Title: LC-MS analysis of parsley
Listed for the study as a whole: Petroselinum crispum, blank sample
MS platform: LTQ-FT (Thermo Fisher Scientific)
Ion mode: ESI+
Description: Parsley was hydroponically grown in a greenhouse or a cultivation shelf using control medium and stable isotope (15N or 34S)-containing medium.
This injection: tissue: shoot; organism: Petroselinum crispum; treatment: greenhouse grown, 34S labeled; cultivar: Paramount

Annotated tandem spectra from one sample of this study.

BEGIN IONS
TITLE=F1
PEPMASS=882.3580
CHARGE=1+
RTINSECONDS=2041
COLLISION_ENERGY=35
390.991 226
395.178 226 C31H23+
421.121 179 C31H17O2+
433.081 340 C13H21O16+
451.321 291 C30H43O3+
541.131 194
691.364 424
721.044 271
754.326 999
823.646 524
END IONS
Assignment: Likely formula C19H28O11 ([2M+NH4]+, ion C38H60NO22+). This ion alone may not settle the call.

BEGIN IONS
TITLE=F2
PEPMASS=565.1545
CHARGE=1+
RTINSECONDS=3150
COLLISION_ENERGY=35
271.096 999 C16H15O4+
317.141 248
403.235 30
433.050 399
479.096 22
529.203 23
547.315 24
END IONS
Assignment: Composition C26H29O14+; not identified further.

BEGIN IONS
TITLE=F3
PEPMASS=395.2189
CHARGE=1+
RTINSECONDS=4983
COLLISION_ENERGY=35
175.176 38
177.063 58
190.163 134
245.080 999 C14H13O4+
297.087 40
311.067 153
312.012 74
325.367 78
377.386 328
379.423 75
END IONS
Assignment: Composition C23H32NaO4+; not identified further. This ion alone may not settle the call.

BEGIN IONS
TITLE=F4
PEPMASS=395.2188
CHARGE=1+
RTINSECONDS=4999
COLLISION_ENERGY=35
163.156 53
229.172 50
245.079 999 C12H14NaO4+
246.190 363
256.867 37
311.380 62
312.132 59
368.281 51
377.214 156
378.307 386
END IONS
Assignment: Composition C23H32NaO4+; not identified further. This ion alone may not settle the call.

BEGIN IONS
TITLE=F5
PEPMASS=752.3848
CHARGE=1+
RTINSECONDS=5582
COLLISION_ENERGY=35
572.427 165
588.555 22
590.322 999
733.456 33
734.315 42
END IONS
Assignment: Best formula C40H52ClF2N7O3 as [M+H]+; not identified further.

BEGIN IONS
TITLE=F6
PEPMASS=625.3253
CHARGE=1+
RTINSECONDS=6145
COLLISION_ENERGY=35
315.095 112
363.293 656
373.237 637
374.222 999
375.231 134
392.093 211 C22H15FNO5+
525.483 180
553.566 145
569.286 216 C29H38FN6O5+ (C2H4N2 lost)
595.440 261
END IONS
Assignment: C31H42FN8O5+ fits the precursor and fragments; [M+H]+ of C31H41FN8O5. Structure not assigned.
